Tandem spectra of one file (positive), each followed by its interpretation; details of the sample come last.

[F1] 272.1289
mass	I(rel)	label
115.0546	0.28	C9H7+ loss of C7H11NO3
116.0576	0.04
117.0693	0.04	C9H9+ loss of C7H9NO3
135.0446	0.35	C8H7O2+ loss of C8H11NO
136.0468	0.06
143.0495	0.31	C10H7O+ loss of C6H11NO2
144.0550	0.05
159.0432	0.06
171.0445	0.19	C11H7O2+ loss of C5H11NO
172.0477	0.05
173.0607	0.09	C11H9O2+ loss of C5H9NO
201.0545	1.00	C12H9O3+ loss of C4H9N
202.0574	0.13
272.1273	0.09	precursor
Identity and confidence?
Neutral formula C16H17NO3 ([M+H]+); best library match Piperyline, SMILES O=C(C=CC=Cc1ccc2c(c1)OCO2)N1CCCC1. Compound class: Organoheterocyclic compounds / Benzodioxoles. Retention time: 343 s.

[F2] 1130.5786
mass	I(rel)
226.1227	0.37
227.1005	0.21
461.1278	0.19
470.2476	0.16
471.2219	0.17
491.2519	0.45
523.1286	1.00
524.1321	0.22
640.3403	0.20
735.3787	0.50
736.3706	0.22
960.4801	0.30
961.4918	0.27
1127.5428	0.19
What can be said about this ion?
Unassigned. Retention time: 295 s.

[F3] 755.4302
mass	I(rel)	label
198.1246	0.14	C9H16N3O2+
226.1193	0.75	C10H16N3O3+
355.1620	0.90
356.1651	0.16
426.2356	0.11
454.2303	0.52
455.2336	0.14
525.2674	0.21	C23H37N6O8+
585.3246	1.00	C26H45N6O9+ loss of C8H14N2O2
586.3272	0.33
596.3411	0.10	C27H46N7O8+ loss of C7H13NO3
624.3353	0.32	C28H46N7O9+ loss of C6H13NO2
625.3384	0.11
755.4299	0.16	precursor
Identity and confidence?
Ion C34H59N8O11+, likely [M+H]+ of C34H58N8O11; structure open. Estimated probability 0.91. Retention time: 250 s.

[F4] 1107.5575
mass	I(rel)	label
141.0178	0.21	C6H5O4+
145.0503	0.13	C6H9O4+
163.0599	0.22	C6H11O5+
321.0833	0.09	C12H17O10+
381.3127	0.18
421.3473	0.71	C30H45O+
422.3503	0.21
439.3581	1.00	C30H47O2+
440.3624	0.32
457.3654	0.13
571.4050	0.12
597.3806	0.12
615.3918	0.11	C36H55O8+
1104.6405	0.13
Best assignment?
[M+H]+ of C53H86O24; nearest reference CC1(C)CC2C3=CCC4C5(C)CCC(OC6OC(C(=O)O)C(O)C(O)C6OC6OC(CO)C(O)C(O)C6O)C(C)(CO)C5CCC4(C)C3(C)CCC2(C)C(OC2OCC(O)C(OC3OC(CO)C(O)C(O)C3O)C2O)C1O, or a close isomer. Retention time: 296 s.

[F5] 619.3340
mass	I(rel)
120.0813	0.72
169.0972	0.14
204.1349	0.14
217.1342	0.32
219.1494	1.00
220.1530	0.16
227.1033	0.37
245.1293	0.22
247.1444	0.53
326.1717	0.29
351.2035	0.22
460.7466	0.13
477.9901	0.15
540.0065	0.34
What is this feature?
Unknown. Retention time: 280 s.

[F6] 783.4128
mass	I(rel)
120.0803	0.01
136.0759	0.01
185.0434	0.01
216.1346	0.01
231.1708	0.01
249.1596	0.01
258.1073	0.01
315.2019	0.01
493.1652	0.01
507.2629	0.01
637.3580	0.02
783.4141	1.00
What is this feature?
Not annotated. Retention time: 346 s.

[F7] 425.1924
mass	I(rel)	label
116.0708	0.17	C5H10NO2+
120.0812	0.25	C8H10N+
150.0764	0.15	C5H12NO4+
198.0917	0.27	C13H12NO+
228.1025	0.14	C14H14NO2+ loss of C6H15NO6
244.0981	0.12	C14H14NO3+ loss of C6H15NO5
246.1128	0.28	C14H16NO3+ loss of C6H13NO5
263.1400	0.16	C14H19N2O3+ loss of C6H10O5
264.1237	1.00	C14H18NO4+ loss of C6H11NO4
265.1263	0.11
341.1505	0.80	C19H21N2O4+ loss of CH8O4
342.1529	0.17
389.1705	0.74	C20H25N2O6+ loss of 2 H2O
390.1759	0.14
Identity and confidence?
Ion C20H29N2O8+, likely [M+H]+ of C20H28N2O8; structure open. Class: Carboxylic acids and derivatives. Estimated probability 0.99. Retention time: 207 s.
Structure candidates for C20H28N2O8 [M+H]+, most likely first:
- O=C(CNC(Cc1ccccc1)C(=O)N1CCCC1C(=O)O)C(O)C(O)C(O)CO (in silico): 19%
- O=C(O)C1CCCN1C(=O)C(Cc1ccccc1)NCC1(O)OC(CO)C(O)C1O (in silico): 4%
- something else: 77%

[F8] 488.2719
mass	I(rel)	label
84.0454	0.30	C4H6NO+
86.0972	0.51	C5H12N+
102.0555	0.29	C4H8NO2+
157.0616	0.25	C6H9N2O3+
181.0611	0.40	C8H9N2O3+
183.1134	0.29	C9H15N2O2+
199.0717	0.60	C8H11N2O4+
200.1398	0.29	C9H18N3O2+
209.0551	0.22	C7H7N5O3+•
216.0977	0.31	C8H14N3O4+
226.0822	1.00	C9H12N3O4+
244.0931	0.97	C9H14N3O5+
245.1867	0.23	C12H25N2O3+
294.1454	0.57	C14H20N3O4+ loss of C7H18N2O4
Which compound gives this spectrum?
Ion C21H38N5O8+, likely [M+H]+ of C21H37N5O8; structure open. Class: Polypeptides. Estimated probability 1.00. Retention time: 232 s.
Structure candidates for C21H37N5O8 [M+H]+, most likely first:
- CC(C)CC(NC(=O)C(CC(C)C)NC(=O)C(CC(N)=O)NC(=O)C(N)CCC(=O)O)C(=O)O (in silico): 6%
- CCC(C)C(NC(=O)C(CC(N)=O)NC(=O)C(N)CCC(=O)O)C(=O)NC(CC(C)C)C(=O)O (in silico): 5%
- CCC(C)C(NC(=O)C(CC(C)C)NC(=O)C(CC(N)=O)NC(=O)C(N)CCC(=O)O)C(=O)O (in silico): 3%
- something else: 86%

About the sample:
Source given for the study: food metagenome
Acquired on: maXis
Preparation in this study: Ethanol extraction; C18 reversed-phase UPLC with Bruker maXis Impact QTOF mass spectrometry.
Material: food
Extract: ethanol
Method: C18 RP-UPLC, Bruker maXis Impact QTOF
Title: ONR - Human Diet - QTOF
MassIVE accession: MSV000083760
